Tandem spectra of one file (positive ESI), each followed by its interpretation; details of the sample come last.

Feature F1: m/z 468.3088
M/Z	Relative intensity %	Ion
468.3054	22.0	C22H47NO7P+ precursor
419.2051	22.8
401.1945	23.9
373.2021	27.5
359.1837	13.6
341.1732	16.7	C14H30O7P+ (loss of C8H17N)
327.1584	8.6
313.1787	8.6	C13H30O6P+ (loss of C9H17NO)
309.1827	9.0	C14H30O5P+ (loss of C8H17NO2)
299.1627	15.4	C12H28O6P+ (loss of C10H19NO)
281.1523	17.1	C12H26O5P+ (loss of C10H21NO2)
184.0731	100.0	C5H15NO4P+
179.1068	8.3	C11H15O2+
175.1115	9.1	C12H15O+
161.0959	9.0	C11H13O+
157.1012	9.7	C12H13+
145.1008	8.7	C11H13+
133.1013	8.1	C10H13+
107.0854	18.2	C8H11+
104.1068	72.4	C5H14NO+
95.0854	9.1	C7H11+
86.0963	17.4	C5H12N+
Annotation?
[M+H]+ of LPC 14:0, C22H46NO7P (rule-based lipid annotation). Elutes at 582 s.

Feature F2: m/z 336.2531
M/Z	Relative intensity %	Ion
319.2267	100.0	C20H31O3+ (loss of NH3)
319.1899	55.5
319.1546	17.0
301.2162	42.1	C20H29O2+ (loss of H2O + NH3)
301.1794	44.8
287.1270	10.1
283.1682	16.4
276.8718	14.1
273.1859	39.7	C18H25O2+ (loss of C2H9NO)
259.1692	9.6	C17H23O2+ (loss of C3H11NO)
259.1328	17.4
258.1576	8.8
199.1478	16.8
181.1213	14.8
165.1273	9.0	C11H17O+ (loss of C9H17NO2)
159.1171	18.3	C12H15+ (loss of C8H19NO3)
151.1115	18.3	C10H15O+ (loss of C10H19NO2)
133.1009	7.9	C10H13+
121.1009	30.7	C9H13+
109.1011	39.5	C8H13+
95.0855	32.2	C7H11+
81.0698	8.2	C6H9+
What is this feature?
Likely formula C20H30O3 ([M+NH4]+, ion C20H34NO3+). Elutes at 584 s.

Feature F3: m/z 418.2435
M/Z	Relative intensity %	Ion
401.2168	100.0	C20H33O8+ (loss of NH3)
273.1693	8.4	C14H25O5+ (loss of C6H11NO3)
255.1588	6.4	C14H23O4+ (loss of C6H13NO4)
201.1119	69.6	C10H17O4+
183.1015	7.2	C10H15O3+
165.0909	2.3
147.0651	6.2	C6H11O4+
129.0545	18.5	C6H9O3+
111.0439	27.8	C6H7O2+
101.0596	9.1	C5H9O2+
83.0492	4.1	C5H7O+
Best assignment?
Composition C20H36NO8+; not identified further. Class: Carboxylic acids and derivatives. Elutes at 584 s.

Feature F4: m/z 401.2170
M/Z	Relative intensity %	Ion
401.2186	65.0	C20H33O8+ precursor
273.1691	9.8	C14H25O5+ (loss of C6H8O3)
255.1591	9.6	C14H23O4+ (loss of C6H10O4)
201.1119	100.0	C10H17O4+
183.1017	8.8	C10H15O3+
165.0907	4.0	C10H13O2+
147.0651	12.4	C6H11O4+
137.0959	3.1
129.0545	31.6	C6H9O3+
119.0853	2.0
111.0440	49.6	C6H7O2+
101.0597	20.7	C5H9O2+
83.0492	9.9	C5H7O+
Which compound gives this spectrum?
Composition C20H33O8+; not identified further. Class: Carboxylic acids and derivatives. Elutes at 585 s.

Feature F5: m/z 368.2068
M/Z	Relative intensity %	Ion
368.2088	94.2	C19H30NO6+ precursor
351.1798	60.7	C19H27O6+ (loss of NH3)
337.1644	30.4	C18H25O6+ (loss of CH5N)
333.2062	11.8
333.1691	8.9	C19H25O5+ (loss of H2O + NH3)
319.1538	100.0	C18H23O5+ (loss of CH7NO)
305.2107	21.5
301.1432	8.1	C18H21O4+ (loss of CH9NO2)
291.1595	20.6	C17H23O4+ (loss of C2H7NO2)
287.1994	9.9
287.1279	8.7	C17H19O4+ (loss of C2H11NO2)
273.1839	9.7	C18H25O2+ (loss of CH5NO4)
273.1484	33.5	C17H21O3+ (loss of C2H9NO3)
259.1327	9.3	C16H19O3+ (loss of C3H11NO3)
255.1741	7.4	C18H23O+ (loss of CH7NO5)
255.1384	20.7	C17H19O2+ (loss of C2H11NO4)
245.1530	12.9	C16H21O2+ (loss of C3H9NO4)
231.1381	11.3	C15H19O2+ (loss of C4H11NO4)
213.1637	7.9	C16H21+ (loss of C3H9NO6)
109.1010	8.5	C8H13+
107.0855	7.5	C8H11+
95.0855	7.8	C7H11+
Best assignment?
Likely formula C19H26O6 ([M+NH4]+, ion C19H30NO6+). Elutes at 585 s.

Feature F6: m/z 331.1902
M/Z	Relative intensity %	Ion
331.1898	100.0	C20H27O4+ precursor
313.1796	54.0	C20H25O3+ (loss of H2O)
299.1653	21.7	C19H23O3+ (loss of CH4O)
299.1339	31.3
295.1687	18.1	C20H23O2+ (loss of 2 H2O)
285.1843	48.7	C19H25O2+ (loss of CH2O2)
271.1691	41.8	C18H23O2+ (loss of C2H4O2)
271.1348	18.5
257.1532	22.1	C17H21O2+ (loss of C3H6O2)
239.1429	18.0	C17H19O+ (loss of C3H8O3)
229.1219	19.9	C15H17O2+ (loss of C5H10O2)
225.1272	19.5	C16H17O+ (loss of C4H10O3)
211.1476	23.8	C16H19+ (loss of C4H8O4)
211.1113	29.1	C15H15O+ (loss of C5H12O3)
209.1324	18.2	C16H17+ (loss of C4H10O4)
197.1322	25.2	C15H17+ (loss of C5H10O4)
183.1165	24.1	C14H15+ (loss of C6H12O4)
171.1170	18.8	C13H15+ (loss of C7H12O4)
169.1011	19.7	C13H13+ (loss of C7H14O4)
159.1168	17.9	C12H15+ (loss of C8H12O4)
145.1010	17.4	C11H13+ (loss of C9H14O4)
95.0856	19.4	C7H11+
Which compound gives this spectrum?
Composition C20H27O4+; not identified further. Elutes at 585 s.

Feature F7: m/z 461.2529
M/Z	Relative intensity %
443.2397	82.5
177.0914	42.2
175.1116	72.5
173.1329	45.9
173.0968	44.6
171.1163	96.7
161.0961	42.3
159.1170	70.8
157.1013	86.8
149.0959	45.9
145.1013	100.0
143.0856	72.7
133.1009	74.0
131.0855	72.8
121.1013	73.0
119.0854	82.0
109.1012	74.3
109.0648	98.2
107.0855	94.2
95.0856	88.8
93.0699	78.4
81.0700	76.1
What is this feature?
Unknown. Elutes at 586 s.

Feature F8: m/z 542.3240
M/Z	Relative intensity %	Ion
542.3201	17.6	C28H49NO7P+ precursor
524.3103	7.0
195.1021	4.7	C11H15O3+
189.0909	5.1	C12H13O2+
184.0733	100.0	C5H15NO4P+
173.0958	6.6	C12H13O+
145.1006	5.1	C11H13+
139.0749	4.7	C8H11O2+
133.1012	6.0	C10H13+
123.1169	6.0	C9H15+
119.0858	7.2	C9H11+
109.1013	4.7	C8H13+
109.0646	5.7	C7H9O+
107.0856	6.7	C8H11+
105.0700	6.9	C8H9+
104.1069	72.1	C5H14NO+
97.0648	5.4	C6H9O+
95.0856	13.5	C7H11+
91.0542	5.4	C7H7+
86.0964	19.8	C5H12N+
83.0488	4.8	C5H7O+
81.0700	5.8	C6H9+
What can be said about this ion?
Fragments are those of a lysophosphatidylcholine. Mass fits LPC 20:5, C28H48NO7P, as [M+H]+. Elutes at 586 s.

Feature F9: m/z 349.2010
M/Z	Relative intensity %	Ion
349.2000	6.2	C20H29O5+ precursor
331.1910	3.4
317.1742	3.3
317.0030	22.9
271.1689	4.4	C18H23O2+ (loss of C2H6O3)
230.0304	3.5
222.1248	28.4	C13H18O3+•
190.0987	100.0	C12H14O2+•
189.0909	24.2	C12H13O2+ (loss of C8H16O3)
175.0752	38.4	C11H11O2+ (loss of C9H18O3)
173.0961	5.9	C12H13O+ (loss of C8H16O4)
162.1038	8.7
161.0596	4.6	C10H9O2+ (loss of C10H20O3)
149.0960	43.3	C10H13O+
147.0803	31.4	C10H11O+
145.1010	3.3
133.1008	3.0
133.0647	3.9
131.0852	2.9
122.0725	5.6
119.0854	3.5
105.0700	3.1
Best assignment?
Composition C20H29O5+; not identified further. Elutes at 587 s.

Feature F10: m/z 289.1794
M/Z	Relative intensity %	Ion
289.1792	100.0	C18H25O3+ precursor
271.1687	31.2	C18H23O2+ (loss of H2O)
257.1171	21.4
243.1739	14.6	C17H23O+ (loss of CH2O2)
229.1586	22.6	C16H21O+ (loss of C2H4O2)
229.1230	31.2	C15H17O2+ (loss of C3H8O)
215.1431	12.8	C15H19O+ (loss of C3H6O2)
215.1068	14.1	C14H15O2+ (loss of C4H10O)
211.1482	10.8	C16H19+ (loss of C2H6O3)
187.1478	11.1	C14H19+ (loss of C4H6O3)
187.1118	15.6	C13H15O+ (loss of C5H10O2)
185.1321	14.7	C14H17+ (loss of C4H8O3)
183.1162	12.8	C14H15+ (loss of C4H10O3)
173.1326	10.7	C13H17+ (loss of C5H8O3)
173.0966	16.5	C12H13O+ (loss of C6H12O2)
171.1168	16.2	C13H15+ (loss of C5H10O3)
169.1009	13.3	C13H13+ (loss of C5H12O3)
159.1169	14.9	C12H15+ (loss of C6H10O3)
159.0802	12.0	C11H11O+ (loss of C7H14O2)
145.1010	13.9	C11H13+ (loss of C7H12O3)
133.1011	10.6	C10H13+ (loss of C8H12O3)
95.0854	12.6	C7H11+ (loss of C11H14O3)
Which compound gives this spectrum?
Composition C18H25O3+; not identified further. Elutes at 587 s.

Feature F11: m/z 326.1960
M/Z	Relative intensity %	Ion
326.1972	22.1	C17H28NO5+ precursor
291.1954	4.0
225.1121	7.9	C12H17O4+ (loss of C5H11NO)
207.1015	35.1	C12H15O3+ (loss of C5H13NO2)
196.1416	3.6
179.1066	28.0	C11H15O2+ (loss of C6H13NO3)
177.0548	8.0	C10H9O3+ (loss of C7H19NO2)
167.0334	7.3	C8H7O4+ (loss of C9H21NO)
165.0909	100.0	C10H13O2+ (loss of C7H15NO3)
165.0545	4.2	C9H9O3+ (loss of C8H19NO2)
161.0960	4.9	C11H13O+ (loss of C6H15NO4)
153.0544	3.9
151.0388	6.7	C8H7O3+ (loss of C9H21NO2)
149.0595	5.5	C9H9O2+ (loss of C8H19NO3)
137.0961	4.7	C9H13O+ (loss of C8H15NO4)
133.1011	4.0
127.0750	5.0	C7H11O2+ (loss of C10H17NO3)
119.0858	7.2	C9H11+
111.0803	9.9	C7H11O+
109.1012	4.3	C8H13+
107.0854	3.9
95.0854	4.3	C7H11+
Best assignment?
Composition C17H28NO5+; not identified further. Elutes at 589 s.

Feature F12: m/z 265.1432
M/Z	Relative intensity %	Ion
265.1435	100.0	C15H21O4+ precursor
247.1318	17.7	C15H19O3+ (loss of H2O)
233.1532	13.8
233.1175	39.0	C14H17O3+ (loss of CH4O)
215.1060	22.1	C14H15O2+ (loss of CH6O2)
205.1586	10.5
205.1221	44.3	C13H17O2+ (loss of C2H4O2)
191.1068	22.9	C12H15O2+ (loss of C3H6O2)
187.1121	12.9	C13H15O+ (loss of C2H6O3)
177.0546	59.8	C10H9O3+ (loss of C5H12O)
173.1328	10.4	C13H17+ (loss of C2H4O4)
173.0959	10.9	C12H13O+ (loss of C3H8O3)
159.1169	15.4	C12H15+ (loss of C3H6O4)
159.0802	11.0	C11H11O+ (loss of C4H10O3)
149.0602	19.5	C9H9O2+ (loss of C6H12O2)
147.1165	11.5	C11H15+ (loss of C4H6O4)
145.1010	16.5	C11H13+ (loss of C4H8O4)
121.1011	15.6	C9H13+ (loss of C6H8O4)
119.0854	14.7	C9H11+ (loss of C6H10O4)
109.0646	10.3	C7H9O+ (loss of C8H12O3)
107.0855	11.4	C8H11+ (loss of C7H10O4)
107.0490	44.5	C7H7O+ (loss of C8H14O3)
What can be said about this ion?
Composition C15H21O4+; not identified further. Elutes at 590 s.

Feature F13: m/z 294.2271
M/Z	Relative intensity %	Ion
277.2016	11.3	C14H29O5+ (loss of NH3)
276.1978	5.6
276.1669	26.3
262.1502	6.6
249.2070	7.1	C13H29O4+ (loss of CH3NO)
248.1721	28.9
245.1155	5.5
234.1575	6.6
217.1228	11.1
203.1050	4.9
185.0958	6.4
173.1538	81.0	C10H21O2+ (loss of C4H11NO3)
159.1162	5.0	C12H15+ (loss of C2H17NO5)
157.1014	6.0	C12H13+ (loss of C2H19NO5)
132.1230	5.8
121.1013	5.9	C9H13+ (loss of C5H19NO5)
117.0909	38.4	C6H13O2+ (loss of C8H19NO3)
115.1118	95.6	C7H15O+ (loss of C7H17NO4)
99.0807	5.1	C6H11O+ (loss of C8H21NO4)
95.0853	6.0	C7H11+ (loss of C7H21NO5)
89.0595	5.5	C4H9O2+
87.0441	100.0	C4H7O2+
Identity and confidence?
Likely formula C14H28O5 ([M+NH4]+, ion C14H32NO5+). Elutes at 590 s.
Ranked candidates for C14H28O5 [M+NH4]+: 2-[2-(2-butoxypropoxy)propoxy]propyl formate, CCCCOC(C)COC(C)COC(C)COC=O 9%; CCCCOCC(C)OCC(C)OCC(C)OC=O (in silico) 7%; CCCCOCCCOCCCOCCCOC=O (in silico) 3%; 2-[2-(2-butan-2-yloxypropoxy)propoxy]propyl formate, CCC(C)OC(C)COC(C)COC(C)COC=O 3%; other 78%

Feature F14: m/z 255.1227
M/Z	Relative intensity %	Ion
237.1114	7.5	C13H17O4+ (loss of H2O)
223.0964	100.0	C12H15O4+ (loss of CH4O)
205.0858	18.6	C12H13O3+ (loss of CH6O2)
195.1014	51.6	C11H15O3+ (loss of C2H4O2)
179.1064	11.3	C11H15O2+ (loss of C2H4O3)
177.0909	32.4	C11H13O2+ (loss of C2H6O3)
167.0338	48.3	C8H7O4+ (loss of C5H12O)
163.0754	4.2	C10H11O2+ (loss of C3H8O3)
161.0961	4.2	C11H13O+ (loss of C2H6O4)
159.0804	8.5	C11H11O+ (loss of C2H8O4)
153.0547	3.3
149.0961	14.8	C10H13O+ (loss of C3H6O4)
139.0388	9.0	C7H7O3+ (loss of C6H12O2)
137.0960	6.4	C9H13O+ (loss of C4H6O4)
135.0803	4.1	C9H11O+ (loss of C4H8O4)
133.1010	3.4
131.0853	3.6
123.0802	3.8
115.0389	70.6	C5H7O3+ (loss of C8H12O2)
111.0439	6.1	C6H7O2+ (loss of C7H12O3)
101.0233	4.1	C4H5O3+ (loss of C9H14O2)
87.0440	9.3	C4H7O2+ (loss of C9H12O3)
Best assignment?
Likely formula C13H18O5 ([M+H]+, ion C13H19O5+). Elutes at 591 s.

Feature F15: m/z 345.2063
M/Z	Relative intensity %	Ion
345.2054	100.0	C21H29O4+ precursor
327.1953	54.4	C21H27O3+ (loss of H2O)
313.1791	31.0	C20H25O3+ (loss of CH4O)
299.2000	25.9	C20H27O2+ (loss of CH2O2)
285.1847	32.2	C19H25O2+ (loss of C2H4O2)
285.1497	26.6	C18H21O3+ (loss of C3H8O)
271.1693	32.3	C18H23O2+ (loss of C3H6O2)
267.1743	29.1	C19H23O+ (loss of C2H6O3)
225.1636	23.4	C17H21+ (loss of C4H8O4)
211.1481	22.7	C16H19+ (loss of C5H10O4)
199.1125	22.0	C14H15O+ (loss of C7H14O3)
197.1323	28.7	C15H17+ (loss of C6H12O4)
185.1324	23.9	C14H17+ (loss of C7H12O4)
157.1014	21.8	C12H13+ (loss of C9H16O4)
133.1012	23.0	C10H13+
121.1010	26.5	C9H13+
119.0854	25.9	C9H11+
109.1013	21.8	C8H13+
107.0855	25.1	C8H11+
105.0698	22.3	C8H9+
95.0854	38.1	C7H11+
93.0699	22.7	C7H9+
Identity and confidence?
Composition C21H29O4+; not identified further. Elutes at 591 s.

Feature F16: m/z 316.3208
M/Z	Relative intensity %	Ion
316.3206	100.0	C19H42NO2+ precursor
298.3098	1.1	C19H40NO+ (loss of H2O)
106.0862	20.5
88.0757	10.2
85.1012	1.7	C6H13+
Best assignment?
Composition C19H42NO2+; not identified further. Elutes at 592 s.

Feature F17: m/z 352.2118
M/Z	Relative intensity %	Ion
352.2153	16.7	C19H30NO5+ precursor
335.2947	16.6
335.1846	27.4	C19H27O5+ (loss of NH3)
317.2102	13.6
317.1741	26.4	C19H25O4+ (loss of H2O + NH3)
303.1588	90.5	C18H23O4+ (loss of CH7NO)
289.1793	12.4	C18H25O3+ (loss of CH5NO2)
285.1479	100.0	C18H21O3+ (loss of CH9NO2)
275.1639	76.7	C17H23O3+ (loss of C2H7NO2)
271.1691	35.4	C18H23O2+ (loss of CH7NO3)
259.1683	14.0	C17H23O2+ (loss of C2H7NO3)
257.1533	76.8	C17H21O2+ (loss of C2H9NO3)
243.1734	24.9	C17H23O+ (loss of C2H7NO4)
239.1431	17.1	C17H19O+ (loss of C2H11NO4)
231.1739	38.0	C16H23O+ (loss of C3H7NO4)
229.1583	13.8	C16H21O+ (loss of C3H9NO4)
187.1481	12.4	C14H19+ (loss of C5H11NO5)
121.1006	12.6	C9H13+
109.1012	23.4	C8H13+
107.0854	12.7	C8H11+
95.0854	23.3	C7H11+
81.0701	23.8	C6H9+
Annotation?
Composition C19H30NO5+; not identified further. Elutes at 592 s.

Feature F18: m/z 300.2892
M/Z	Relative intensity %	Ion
300.2896	100.0	C18H38NO2+ precursor
286.1438	5.3
241.2161	95.9	C15H29O2+ (loss of C3H9N)
104.0705	12.6	C4H10NO2+ (loss of C14H28)
85.1014	2.3
What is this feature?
Likely formula C18H38NO2 ([M]+, ion C18H38NO2+). Elutes at 593 s.
Ranked candidates for C18H38NO2 [M]+: trimethyl(2-tridecanoyloxyethyl)azanium, CCCCCCCCCCCCC(=O)OCC[N+](C)(C)C (in silico) 20%; other 80%

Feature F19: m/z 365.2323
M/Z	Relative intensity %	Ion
287.0891	59.1
286.0858	17.0
274.0814	63.9
273.0783	25.8
175.1115	6.1	C12H15O+ (loss of C9H18O4)
159.1167	6.3	C12H15+
159.0804	10.2	C11H11O+
147.0799	6.1	C10H11O+
145.1010	6.0	C11H13+
139.0753	22.2	C8H11O2+
135.0806	6.4	C9H11O+
123.0803	11.4	C8H11O+
121.1012	23.3	C9H13+
121.0648	13.2	C8H9O+
119.0855	14.0	C9H11+
107.0855	8.0	C8H11+
97.0648	6.7	C6H9O+
95.0855	11.5	C7H11+
95.0491	100.0	C6H7O+
93.0699	27.2	C7H9+
92.0575	8.1
91.0542	24.8	C7H7+
Which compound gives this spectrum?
Composition C21H33O5+; not identified further. Elutes at 593 s.

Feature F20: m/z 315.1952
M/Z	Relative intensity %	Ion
315.1954	20.8	C20H27O3+ precursor
297.1839	17.8	C20H25O2+ (loss of H2O)
279.1741	11.8	C20H23O+ (loss of 2 H2O)
269.1897	6.3	C19H25O+ (loss of CH2O2)
261.1640	6.9	C20H21+ (loss of 3 H2O)
255.1748	5.1	C18H23O+ (loss of C2H4O2)
251.1793	5.5	C19H23+ (loss of CH2O2 + H2O)
241.1221	12.6	C16H17O2+ (loss of C4H10O)
237.1274	5.9	C17H17O+ (loss of C3H10O2)
223.1117	19.2
213.1275	4.7	C15H17O+ (loss of C5H10O2)
211.1113	9.0	C15H15O+ (loss of C5H12O2)
209.1323	6.5	C16H17+ (loss of C4H10O3)
199.1109	4.4	C14H15O+ (loss of C6H12O2)
197.1322	5.5	C15H17+ (loss of C5H10O3)
195.1165	10.5	C15H15+ (loss of C5H12O3)
185.0960	10.2	C13H13O+ (loss of C7H14O2)
171.1165	4.9	C13H15+ (loss of C7H12O3)
171.0804	4.3	C12H11O+ (loss of C8H16O2)
149.0597	100.0	C9H9O2+ (loss of C11H18O)
109.1011	11.9	C8H13+
105.0334	23.7	C7H5O+
What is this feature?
Composition C20H27O3+; not identified further. Elutes at 594 s.

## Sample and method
Source given for the study: environmental samples
Instrument: Q Exactive
Preparation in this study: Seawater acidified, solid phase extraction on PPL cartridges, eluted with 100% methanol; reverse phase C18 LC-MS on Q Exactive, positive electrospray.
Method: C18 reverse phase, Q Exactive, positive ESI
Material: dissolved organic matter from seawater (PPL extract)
Extract: solid phase extraction (PPL), methanol
Title: Lab ETNP 2017 and 2018
Keywords: DOM, marine metabolomes
MassIVE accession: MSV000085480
